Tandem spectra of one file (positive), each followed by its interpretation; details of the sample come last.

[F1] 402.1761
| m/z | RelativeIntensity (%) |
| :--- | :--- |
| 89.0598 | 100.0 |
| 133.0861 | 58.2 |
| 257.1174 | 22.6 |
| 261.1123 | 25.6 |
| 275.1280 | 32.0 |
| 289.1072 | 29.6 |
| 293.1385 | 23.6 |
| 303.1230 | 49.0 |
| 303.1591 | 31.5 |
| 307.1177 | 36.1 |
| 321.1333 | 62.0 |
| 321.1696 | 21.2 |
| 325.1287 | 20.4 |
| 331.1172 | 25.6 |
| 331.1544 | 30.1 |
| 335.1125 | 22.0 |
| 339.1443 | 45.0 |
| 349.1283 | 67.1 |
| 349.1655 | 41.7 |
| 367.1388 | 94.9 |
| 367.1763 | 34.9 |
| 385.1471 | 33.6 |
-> C18H28NO9+; most likely C18H24O9 as [M+NH4]+. No structure assigned. (p = 0.99). RT 293 s.
Peak formulas, by exact mass: 89.0598 C4H9O2+; 133.0861 C6H13O3+; 257.1174 C16H17O3+; 261.1123 C15H17O4+; 275.1280 C16H19O4+; 289.1072 C16H17O5+; 293.1385 C16H21O5+; 303.1230 C17H19O5+ (loss of CH9NO4); 307.1177 C16H19O6+ (loss of C2H9NO3); 321.1333 C17H21O6+ (loss of CH7NO3); 325.1287 C16H21O7+ (loss of C2H7NO2); 331.1172 C18H19O6+ (loss of H9NO3); 335.1125 C17H19O7+ (loss of CH9NO2); 339.1443 C17H23O7+ (loss of CH5NO2); 349.1283 C18H21O7+ (loss of 2 H2O + NH3); 367.1388 C18H23O8+ (loss of H2O + NH3)

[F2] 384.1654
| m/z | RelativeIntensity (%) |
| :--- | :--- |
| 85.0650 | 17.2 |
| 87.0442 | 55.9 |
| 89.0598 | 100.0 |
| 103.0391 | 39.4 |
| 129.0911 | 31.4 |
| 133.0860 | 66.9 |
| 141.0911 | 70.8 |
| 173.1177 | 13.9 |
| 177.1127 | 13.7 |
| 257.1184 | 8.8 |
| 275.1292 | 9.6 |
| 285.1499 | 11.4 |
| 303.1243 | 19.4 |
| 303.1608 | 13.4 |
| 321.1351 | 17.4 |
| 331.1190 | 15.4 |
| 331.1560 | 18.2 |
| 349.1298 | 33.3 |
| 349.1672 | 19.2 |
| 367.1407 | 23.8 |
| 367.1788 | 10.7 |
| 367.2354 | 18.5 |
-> C18H26NO8+; most likely C18H22O8 as [M+NH4]+. No structure assigned. (p = 0.99). RT 293 s.
Peak formulas, by exact mass: 85.0650 C5H9O+; 87.0442 C4H7O2+; 89.0598 C4H9O2+; 103.0391 C4H7O3+; 129.0911 C7H13O2+; 133.0860 C6H13O3+; 141.0911 C8H13O2+; 173.1177 C9H17O3+; 177.1127 C8H17O4+; 257.1184 C16H17O3+

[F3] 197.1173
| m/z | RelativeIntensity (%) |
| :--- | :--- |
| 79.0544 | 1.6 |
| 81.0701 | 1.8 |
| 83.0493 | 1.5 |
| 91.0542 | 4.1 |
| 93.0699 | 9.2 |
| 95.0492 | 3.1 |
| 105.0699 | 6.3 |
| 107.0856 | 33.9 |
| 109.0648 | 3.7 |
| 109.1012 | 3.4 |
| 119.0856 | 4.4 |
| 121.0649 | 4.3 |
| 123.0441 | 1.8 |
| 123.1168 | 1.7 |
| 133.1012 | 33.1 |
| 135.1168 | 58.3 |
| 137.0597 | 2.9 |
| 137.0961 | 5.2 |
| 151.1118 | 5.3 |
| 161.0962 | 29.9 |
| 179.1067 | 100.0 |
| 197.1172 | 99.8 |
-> [M+H]+, C11H16O3, CC1(C)CC(O)CC2(C)OC(=O)C=C12, Loliolide [level 2] A positional isomer or stereoisomer could give the same spectrum. RT 294 s.
Peak formulas, by exact mass: 79.0544 C6H7+; 81.0701 C6H9+; 83.0493 C5H7O+; 91.0542 C7H7+; 93.0699 C7H9+; 95.0492 C6H7O+; 105.0699 C8H9+ (loss of C3H8O3); 107.0856 C8H11+ (loss of C3H6O3); 109.0648 C7H9O+ (loss of C4H8O2); 109.1012 C8H13+ (loss of C3H4O3); 119.0856 C9H11+ (loss of C2H6O3); 121.0649 C8H9O+ (loss of C3H8O2); 123.0441 C7H7O2+ (loss of C4H10O); 123.1168 C9H15+ (loss of C2H2O3); 133.1012 C10H13+ (loss of CH2O2 + H2O); 135.1168 C10H15+ (loss of CH2O3); 137.0597 C8H9O2+ (loss of C3H8O); 137.0961 C9H13O+ (loss of C2H4O2); 151.1118 C10H15O+ (loss of CH2O2); 161.0962 C11H13O+ (loss of 2 H2O); 179.1067 C11H15O2+ (loss of H2O); 197.1172 precursor

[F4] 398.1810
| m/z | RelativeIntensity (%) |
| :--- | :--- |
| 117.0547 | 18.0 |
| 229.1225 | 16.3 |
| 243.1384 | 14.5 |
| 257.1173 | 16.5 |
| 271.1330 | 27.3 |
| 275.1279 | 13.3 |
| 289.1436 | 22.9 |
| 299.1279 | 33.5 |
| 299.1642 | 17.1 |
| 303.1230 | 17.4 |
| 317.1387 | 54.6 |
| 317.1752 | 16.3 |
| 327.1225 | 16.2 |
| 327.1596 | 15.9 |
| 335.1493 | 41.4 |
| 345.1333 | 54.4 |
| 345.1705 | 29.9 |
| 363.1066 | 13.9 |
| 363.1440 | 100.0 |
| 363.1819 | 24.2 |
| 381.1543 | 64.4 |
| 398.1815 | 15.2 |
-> C19H28NO8+; most likely C19H24O8 as [M+NH4]+. No structure assigned. (p = 0.98). RT 294 s.
Peak formulas, by exact mass: 117.0547 C5H9O3+; 229.1225 C15H17O2+; 243.1384 C16H19O2+; 257.1173 C16H17O3+; 271.1330 C17H19O3+; 275.1279 C16H19O4+; 289.1436 C17H21O4+; 299.1279 C18H19O4+ (loss of CH9NO4); 303.1230 C17H19O5+ (loss of C2H9NO3); 317.1387 C18H21O5+ (loss of CH7NO3); 327.1225 C19H19O5+ (loss of H9NO3); 335.1493 C18H23O6+ (loss of CH5NO2); 345.1333 C19H21O6+ (loss of 2 H2O + NH3); 363.1440 C19H23O7+ (loss of H2O + NH3); 381.1543 C19H25O8+ (loss of NH3); 398.1815 precursor

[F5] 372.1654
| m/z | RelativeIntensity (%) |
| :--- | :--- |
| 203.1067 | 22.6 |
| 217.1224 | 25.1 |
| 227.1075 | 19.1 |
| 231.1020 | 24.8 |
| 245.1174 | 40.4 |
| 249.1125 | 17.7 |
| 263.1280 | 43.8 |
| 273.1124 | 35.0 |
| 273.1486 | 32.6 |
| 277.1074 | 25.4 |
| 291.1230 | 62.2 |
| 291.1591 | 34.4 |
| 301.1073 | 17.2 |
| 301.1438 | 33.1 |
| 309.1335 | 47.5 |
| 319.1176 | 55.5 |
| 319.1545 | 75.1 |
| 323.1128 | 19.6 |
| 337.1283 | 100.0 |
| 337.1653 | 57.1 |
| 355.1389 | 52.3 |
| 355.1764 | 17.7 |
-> C17H26NO8+; most likely C17H22O8 as [M+NH4]+. No structure assigned. (p = 0.96). RT 295 s.
Peak formulas, by exact mass: 203.1067 C13H15O2+; 217.1224 C14H17O2+; 227.1075 C15H15O2+; 231.1020 C14H15O3+; 245.1174 C15H17O3+; 249.1125 C14H17O4+; 263.1280 C15H19O4+; 273.1124 C16H17O4+ (loss of CH9NO4); 277.1074 C15H17O5+ (loss of C2H9NO3); 291.1230 C16H19O5+ (loss of CH7NO3); 301.1073 C17H17O5+ (loss of H9NO3); 309.1335 C16H21O6+ (loss of CH5NO2); 319.1176 C17H19O6+ (loss of 2 H2O + NH3); 323.1128 C16H19O7+ (loss of CH7NO); 337.1283 C17H21O7+ (loss of H2O + NH3); 355.1389 C17H23O8+ (loss of NH3)

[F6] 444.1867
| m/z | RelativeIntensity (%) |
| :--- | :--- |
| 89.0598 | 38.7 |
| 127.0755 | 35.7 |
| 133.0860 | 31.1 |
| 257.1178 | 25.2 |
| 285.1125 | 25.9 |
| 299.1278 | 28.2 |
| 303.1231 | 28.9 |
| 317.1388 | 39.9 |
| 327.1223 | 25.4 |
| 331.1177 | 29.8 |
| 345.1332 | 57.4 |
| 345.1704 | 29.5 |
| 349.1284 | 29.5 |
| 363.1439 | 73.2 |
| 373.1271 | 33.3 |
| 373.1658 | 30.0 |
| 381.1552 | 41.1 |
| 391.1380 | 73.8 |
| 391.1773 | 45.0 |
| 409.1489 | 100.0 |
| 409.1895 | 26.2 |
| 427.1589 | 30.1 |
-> C20H30NO10+; most likely C20H26O10 as [M+NH4]+. No structure assigned. (p = 0.95). RT 295 s.
Peak formulas, by exact mass: 89.0598 C4H9O2+; 127.0755 C7H11O2+; 133.0860 C6H13O3+; 285.1125 C17H17O4+; 299.1278 C18H19O4+; 303.1231 C17H19O5+; 317.1388 C18H21O5+; 327.1223 C19H19O5+; 331.1177 C18H19O6+; 345.1332 C19H21O6+ (loss of CH9NO4); 349.1284 C18H21O7+ (loss of C2H9NO3); 363.1439 C19H23O7+ (loss of CH7NO3); 381.1552 C19H25O8+ (loss of CH5NO2); 391.1380 C20H23O8+ (loss of 2 H2O + NH3); 409.1489 C20H25O9+ (loss of H2O + NH3)

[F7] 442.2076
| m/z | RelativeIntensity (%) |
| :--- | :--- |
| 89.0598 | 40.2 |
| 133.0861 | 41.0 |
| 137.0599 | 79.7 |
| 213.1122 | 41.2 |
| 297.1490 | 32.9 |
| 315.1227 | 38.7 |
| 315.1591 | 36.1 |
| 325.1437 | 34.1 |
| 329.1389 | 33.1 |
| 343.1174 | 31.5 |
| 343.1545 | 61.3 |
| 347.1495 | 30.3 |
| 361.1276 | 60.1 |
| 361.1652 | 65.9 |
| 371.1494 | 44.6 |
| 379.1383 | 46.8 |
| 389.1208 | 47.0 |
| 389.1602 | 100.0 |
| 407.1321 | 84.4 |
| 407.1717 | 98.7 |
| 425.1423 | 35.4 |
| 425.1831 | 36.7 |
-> C21H32NO9+; most likely C21H28O9 as [M+NH4]+. No structure assigned. (p = 1.00). RT 295 s.
Peak formulas, by exact mass: 89.0598 C4H9O2+; 133.0861 C6H13O3+; 137.0599 C8H9O2+; 213.1122 C11H17O4+; 297.1490 C19H21O3+; 315.1227 C18H19O5+; 315.1591 C19H23O4+; 325.1437 C20H21O4+; 329.1389 C19H21O5+; 343.1174 C19H19O6+ (loss of C2H13NO3); 343.1545 C20H23O5+ (loss of CH9NO4); 347.1495 C19H23O6+ (loss of C2H9NO3); 361.1276 C19H21O7+ (loss of C2H11NO2); 361.1652 C20H25O6+ (loss of CH7NO3); 371.1494 C21H23O6+ (loss of H9NO3); 379.1383 C19H23O8+ (loss of C2H9NO); 389.1602 C21H25O7+ (loss of 2 H2O + NH3)

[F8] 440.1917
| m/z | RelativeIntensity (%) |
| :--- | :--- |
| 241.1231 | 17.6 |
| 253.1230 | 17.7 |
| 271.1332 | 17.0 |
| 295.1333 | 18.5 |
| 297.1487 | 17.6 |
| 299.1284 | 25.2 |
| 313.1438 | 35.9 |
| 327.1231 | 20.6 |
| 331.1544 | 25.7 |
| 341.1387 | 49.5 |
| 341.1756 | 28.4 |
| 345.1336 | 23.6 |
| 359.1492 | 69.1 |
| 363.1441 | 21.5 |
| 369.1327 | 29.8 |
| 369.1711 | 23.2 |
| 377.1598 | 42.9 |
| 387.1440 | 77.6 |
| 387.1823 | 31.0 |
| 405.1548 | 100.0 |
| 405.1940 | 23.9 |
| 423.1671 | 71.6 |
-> C21H30NO9+; most likely C21H26O9 as [M+NH4]+. No structure assigned. (p = 0.98). RT 295 s.
Peak formulas, by exact mass: 241.1231 C16H17O2+; 271.1332 C17H19O3+; 295.1333 C19H19O3+; 297.1487 C19H21O3+; 299.1284 C18H19O4+; 313.1438 C19H21O4+; 327.1231 C19H19O5+; 331.1544 C19H23O5+; 341.1387 C20H21O5+ (loss of CH9NO4); 345.1336 C19H21O6+ (loss of C2H9NO3); 359.1492 C20H23O6+ (loss of CH7NO3); 363.1441 C19H23O7+ (loss of C2H7NO2); 369.1327 C21H21O6+ (loss of H9NO3); 377.1598 C20H25O7+ (loss of CH5NO2); 387.1440 C21H23O7+ (loss of 2 H2O + NH3); 405.1548 C21H25O8+ (loss of H2O + NH3)

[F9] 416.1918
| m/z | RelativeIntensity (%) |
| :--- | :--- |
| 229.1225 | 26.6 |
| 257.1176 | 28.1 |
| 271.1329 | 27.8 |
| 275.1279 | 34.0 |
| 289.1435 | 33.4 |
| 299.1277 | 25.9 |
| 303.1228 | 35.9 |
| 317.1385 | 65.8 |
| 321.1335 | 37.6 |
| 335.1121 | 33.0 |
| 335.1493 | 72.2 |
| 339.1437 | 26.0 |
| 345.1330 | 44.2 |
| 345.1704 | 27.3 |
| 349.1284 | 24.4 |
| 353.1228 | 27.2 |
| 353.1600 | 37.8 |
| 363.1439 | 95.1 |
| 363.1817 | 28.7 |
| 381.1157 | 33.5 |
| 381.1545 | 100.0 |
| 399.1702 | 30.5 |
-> C19H30NO9+; most likely C19H26O9 as [M+NH4]+. No structure assigned. (p = 0.91). RT 296 s.
Peak formulas, by exact mass: 257.1176 C16H17O3+; 271.1329 C17H19O3+; 275.1279 C16H19O4+; 289.1435 C17H21O4+; 299.1277 C18H19O4+; 303.1228 C17H19O5+; 317.1385 C18H21O5+ (loss of CH9NO4); 321.1335 C17H21O6+ (loss of C2H9NO3); 335.1121 C17H19O7+ (loss of C2H11NO2); 335.1493 C18H23O6+ (loss of CH7NO3); 339.1437 C17H23O7+ (loss of C2H7NO2); 345.1330 C19H21O6+ (loss of H9NO3); 349.1284 C18H21O7+ (loss of CH9NO2); 353.1228 C17H21O8+ (loss of C2H9NO); 353.1600 C18H25O7+ (loss of CH5NO2); 363.1439 C19H23O7+ (loss of 2 H2O + NH3); 381.1545 C19H25O8+ (loss of H2O + NH3)

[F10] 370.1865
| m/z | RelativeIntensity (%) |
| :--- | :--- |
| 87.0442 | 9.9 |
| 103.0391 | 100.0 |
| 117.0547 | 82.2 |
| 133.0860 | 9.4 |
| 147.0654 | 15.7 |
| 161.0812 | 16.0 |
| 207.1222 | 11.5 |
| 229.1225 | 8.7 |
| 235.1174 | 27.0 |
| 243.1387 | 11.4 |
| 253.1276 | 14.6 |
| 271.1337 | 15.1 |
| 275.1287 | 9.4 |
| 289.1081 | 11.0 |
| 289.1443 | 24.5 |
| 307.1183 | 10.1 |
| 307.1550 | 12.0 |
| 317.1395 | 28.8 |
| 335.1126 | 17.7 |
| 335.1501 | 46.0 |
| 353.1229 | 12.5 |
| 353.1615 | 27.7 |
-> C18H28NO7+; most likely C18H24O7 as [M+NH4]+. No structure assigned. (p = 0.83). RT 296 s.
Peak formulas, by exact mass: 87.0442 C4H7O2+; 103.0391 C4H7O3+; 117.0547 C5H9O3+; 133.0860 C6H13O3+; 147.0654 C6H11O4+; 161.0812 C7H13O4+; 207.1222 C9H19O5+; 229.1225 C15H17O2+; 235.1174 C10H19O6+; 243.1387 C16H19O2+; 253.1276 C10H21O7+; 271.1337 C17H19O3+ (loss of CH9NO4); 275.1287 C16H19O4+ (loss of C2H9NO3); 289.1081 C16H17O5+ (loss of C2H11NO2); 289.1443 C17H21O4+ (loss of CH7NO3); 307.1183 C16H19O6+ (loss of C2H9NO); 307.1550 C17H23O5+ (loss of CH5NO2); 317.1395 C18H21O5+ (loss of 2 H2O + NH3); 335.1501 C18H23O6+ (loss of H2O + NH3)

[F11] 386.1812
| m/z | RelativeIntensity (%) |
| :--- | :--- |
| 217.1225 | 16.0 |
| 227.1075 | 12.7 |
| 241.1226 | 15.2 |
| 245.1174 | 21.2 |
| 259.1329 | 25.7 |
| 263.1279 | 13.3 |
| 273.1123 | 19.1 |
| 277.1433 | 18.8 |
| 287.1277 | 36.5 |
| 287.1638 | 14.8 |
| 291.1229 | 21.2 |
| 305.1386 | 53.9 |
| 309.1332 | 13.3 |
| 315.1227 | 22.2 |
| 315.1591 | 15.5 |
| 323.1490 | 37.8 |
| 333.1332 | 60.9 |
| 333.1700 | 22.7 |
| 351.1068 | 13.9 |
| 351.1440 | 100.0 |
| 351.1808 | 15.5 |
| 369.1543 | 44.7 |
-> C18H28NO8+; most likely C18H24O8 as [M+NH4]+. No structure assigned. (p = 0.99). RT 298 s.
Peak formulas, by exact mass: 217.1225 C14H17O2+; 227.1075 C15H15O2+; 241.1226 C16H17O2+; 245.1174 C15H17O3+; 259.1329 C16H19O3+; 263.1279 C15H19O4+; 273.1123 C16H17O4+; 277.1433 C16H21O4+; 287.1277 C17H19O4+ (loss of CH9NO4); 291.1229 C16H19O5+ (loss of C2H9NO3); 305.1386 C17H21O5+ (loss of CH7NO3); 309.1332 C16H21O6+ (loss of C2H7NO2); 315.1227 C18H19O5+ (loss of H9NO3); 323.1490 C17H23O6+ (loss of CH5NO2); 333.1332 C18H21O6+ (loss of 2 H2O + NH3); 351.1440 C18H23O7+ (loss of H2O + NH3); 369.1543 C18H25O8+ (loss of NH3)

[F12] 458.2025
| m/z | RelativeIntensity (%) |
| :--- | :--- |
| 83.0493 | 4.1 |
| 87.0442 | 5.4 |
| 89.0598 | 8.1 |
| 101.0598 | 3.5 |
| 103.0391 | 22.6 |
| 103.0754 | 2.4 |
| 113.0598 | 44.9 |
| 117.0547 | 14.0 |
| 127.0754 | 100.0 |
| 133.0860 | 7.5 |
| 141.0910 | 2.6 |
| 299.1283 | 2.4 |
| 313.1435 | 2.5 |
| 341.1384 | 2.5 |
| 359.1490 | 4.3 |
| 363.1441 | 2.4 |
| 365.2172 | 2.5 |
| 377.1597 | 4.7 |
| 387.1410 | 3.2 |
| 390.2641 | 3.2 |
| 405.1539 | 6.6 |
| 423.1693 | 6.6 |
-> C21H32NO10+; most likely C21H28O10 as [M+NH4]+. No structure assigned. (p = 0.92). RT 298 s.
Peak formulas, by exact mass: 83.0493 C5H7O+; 87.0442 C4H7O2+; 89.0598 C4H9O2+; 103.0391 C4H7O3+; 113.0598 C6H9O2+; 117.0547 C5H9O3+; 127.0754 C7H11O2+; 133.0860 C6H13O3+; 359.1490 C20H23O6+ (loss of CH9NO4); 377.1597 C20H25O7+ (loss of CH7NO3); 405.1539 C21H25O8+ (loss of 2 H2O + NH3)

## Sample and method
Source given for the study: Ocean Environmental Samples
Instrument: Q Exactive
Study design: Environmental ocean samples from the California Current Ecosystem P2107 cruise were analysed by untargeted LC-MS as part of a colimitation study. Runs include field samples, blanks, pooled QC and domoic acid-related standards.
Method: Q Exactive
Title: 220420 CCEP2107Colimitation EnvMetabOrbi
